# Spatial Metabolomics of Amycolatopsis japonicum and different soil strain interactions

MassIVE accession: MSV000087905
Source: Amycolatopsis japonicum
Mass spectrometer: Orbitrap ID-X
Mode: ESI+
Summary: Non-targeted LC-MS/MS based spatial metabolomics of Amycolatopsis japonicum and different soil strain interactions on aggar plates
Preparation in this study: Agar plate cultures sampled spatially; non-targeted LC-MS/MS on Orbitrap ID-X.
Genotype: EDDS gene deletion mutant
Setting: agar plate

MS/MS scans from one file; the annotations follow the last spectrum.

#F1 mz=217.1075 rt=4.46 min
**++++ over 50%** 55.0541 [C4H7+ (loss of C6H10O5)], 83.0489 [C5H7O+ (loss of C5H10O4)], 111.0439 [C6H7O2+ (loss of C4H10O3)], 155.0703 [C8H11O3+ (loss of C2H6O2)]
**+++ 15 to 50%** 87.0438 [C4H7O2+ (loss of C6H10O3)], 101.0595 [C5H9O2+ (loss of C5H8O3)], 127.0753 [C7H11O2+ (loss of C3H6O3)], 129.0547 [C6H9O3+ (loss of C4H8O2)], 173.0812 [C8H13O4+ (loss of C2H4O)]
**++ 4 to 15%** 67.0540 [C5H7+ (loss of C5H10O5)], 73.0282 [C3H5O2+ (loss of C7H12O3)], 85.0646 [C5H9O+ (loss of C5H8O4)], 89.0231 [C3H5O3+ (loss of C7H12O2)], 99.0438 [C5H7O2+ (loss of C5H10O3)], 113.0596 [C6H9O2+ (loss of C4H8O3)], 217.1070 [precursor]
**+ up to 4%** 69.0333, 83.0853, 137.0598
#F2 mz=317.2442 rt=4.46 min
**++++ over 50%** 114.0913 [C6H12NO+], 215.1758 [C11H23N2O2+ (loss of C5H10O2)]
**+++ 15 to 50%** 60.0442 [C2H6NO+], 79.0540 [C6H7+], 96.0806 [C6H10N+], 102.0912 [C5H12NO+], 197.1650 [C11H21N2O+ (loss of C5H12O3)], 198.1490 [C11H20NO2+ (loss of C5H13NO2)], 281.2237
**++ 4 to 15%** 70.0651 [C4H8N+], 85.0645 [C5H9O+], 113.1070 [C6H13N2+], 126.0913 [C7H12NO+ (loss of C9H21NO3)], 131.1178 [C6H15N2O+ (loss of C10H18O3)], 132.1022 [C6H14NO2+ (loss of C10H19NO2)], 158.1174 [C8H16NO2+ (loss of C8H17NO2)], 180.1381, 299.2338 [C16H31N2O3+ (loss of H2O)]
**+ up to 4%** 97.0646, 266.9483
#F3 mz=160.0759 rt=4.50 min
**++++ over 50%** 118.0650 [C8H8N+ (loss of C2H2O)]
**+++ 15 to 50%** 55.9343, 56.9347, 117.0572 [C8H7N+•], 130.0651 [C9H8N+ (loss of CH2O)], 132.0807 [C9H10N+ (loss of CO)]
**++ 4 to 15%** 72.9370, 73.9376, 76.9326, 90.9475, 91.0541 [C7H7+ (loss of C3H3NO)], 113.9637, 131.0728, 160.0759 [precursor]
**+ up to 4%** 77.9336, 94.9435, 105.0697, 115.0543
#F4 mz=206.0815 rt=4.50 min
**++++ over 50%** 118.0650 [C8H8N+ (loss of C3H4O3)], 130.0651 [C9H8N+ indolylmethyl (quinolinium)]
**+++ 15 to 50%** 132.0807 [C9H10N+ (loss of C2H2O3)], 146.0601 [C9H8NO+ (loss of C2H4O2)], 160.0758 [C10H10NO+ (loss of CH2O2)], 170.0603 [C11H8NO+ (loss of 2 H2O)], 188.0709 [C11H10NO2+ (loss of H2O)]
**++ 4 to 15%** 115.0541 [C9H7+ (loss of C2H5NO3)], 117.0573, 131.0727, 142.0652 [C10H8N+ (loss of CH2O2 + H2O)], 144.0807 [C10H10N+ (loss of CH2O3)], 206.0819 [precursor]
**+ up to 4%** 143.0731
#F5 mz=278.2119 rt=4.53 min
**++++ over 50%** 91.0540 [C7H7+ (loss of C10H21NO2)]
**+++ 15 to 50%** 58.0650 [C3H8N+], 186.1490 [C10H20NO2+ (loss of C7H8)]
**++ 4 to 15%** 278.2126 [precursor]
#F6 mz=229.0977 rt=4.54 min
**++++ over 50%** 159.0916 [C10H11N2+ (loss of C3H2O2)]
**+++ 15 to 50%** 70.0648 [C4H8N+ (loss of C9H5NO2)], 132.0808 [C9H10N+ (loss of C4H3NO2)], 169.0760 [C11H9N2+ (loss of C2H4O2)], 170.0601 [C11H8NO+ (loss of C2H5NO)], 183.0918 [C12H11N2+ (loss of CH2O2)], 187.0867 [C11H11N2O+ (loss of C2H2O)]
**++ 4 to 15%** 72.0805, 115.0547 [C9H7+ (loss of C4H6N2O2)], 130.0652 [C9H8N+ (loss of C4H5NO2)], 142.0658 [C10H8N+ (loss of C3H5NO2)], 154.9811, 201.1017 [C12H13N2O+ (loss of CO)]
**+ up to 4%** 53.0427, 86.9538, 144.0440, 186.8370, 214.0512
#F7 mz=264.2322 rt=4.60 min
**++++ over 50%** 91.0540 [C7H7+ (loss of C10H23NO)]
**+++ 15 to 50%** 58.0649 [C3H8N+], 172.1700 [C10H22NO+ (loss of C7H8)]
**++ 4 to 15%** 108.8542, 135.0918, 264.2325 [precursor]
**+ up to 4%** 75.0357
#F8 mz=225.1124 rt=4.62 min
**++++ over 50%** 81.0696 [C6H9+ (loss of C6H8O4)], 85.0646 [C5H9O+ (loss of C7H8O3)]
**+++ 15 to 50%** 84.0442, 86.0598, 109.0645 [C7H9O+ (loss of C5H8O3)]
**++ 4 to 15%** 69.0696 [C5H9+ (loss of C7H8O4)], 83.0125 [C4H3O2+ (loss of C8H14O2)], 100.1123, 167.0699 [C9H11O3+ (loss of C3H6O)], 197.0906
**+ up to 4%** 69.0337, 79.0538, 95.0856, 130.8838, 141.0546, 189.0919

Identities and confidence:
F1 (217.1075): Composition C10H17O5+; not identified further.
F2 (317.2442): Ion C16H33N2O4+, likely [M+H]+ of C16H32N2O4; structure open. Estimated probability 0.98.
F3 (160.0759): Composition C10H10NO+; not identified further. Likely class: Indoles and derivatives. May be an in-source fragment. Estimated probability 1.00.
F4 (206.0815): [M+H]+, C11H11NO3, O=C(O)C(O)Cc1c[nH]c2ccccc12, Indolelactic acid [level 2] Regioisomers cannot be ruled out by MS2. Compound class: Organoheterocyclic compounds > Indoles and derivatives.
F5 (278.2119): Ion C17H28NO2+, likely [M]+ of C17H28NO2; structure open. Likely class: Benzene and substituted derivatives.
Chance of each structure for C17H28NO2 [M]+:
- C[N+](C)(CCCCCCCC(=O)O)Cc1ccccc1 (in silico) 24%
- something else 76%
F6 (229.0977): Composition C13H13N2O2+; not identified further. Likely class: Carboxylic acids and derivatives.
Chance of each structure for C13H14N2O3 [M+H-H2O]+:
- N-Acetyltryptophan, CC(=O)NC(Cc1c[nH]c2ccccc12)C(=O)O 30%
- CC(=O)C(=O)NCCc1c[nH]c2ccc(O)cc12 (in silico) 3%
- something else 67%
F7 (264.2322): Ion C17H30NO+, likely [M]+ of C17H30NO; structure open. Likely class: Benzene and substituted derivatives. Estimated probability 0.86.
Chance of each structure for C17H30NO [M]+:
- C[N+](C)(CCCCCCCCO)Cc1ccccc1 (in silico) 23%
- something else 77%
F8 (225.1124): Ion C12H17O4+, likely [M+H]+ of C12H16O4; structure open. Estimated probability 0.96.
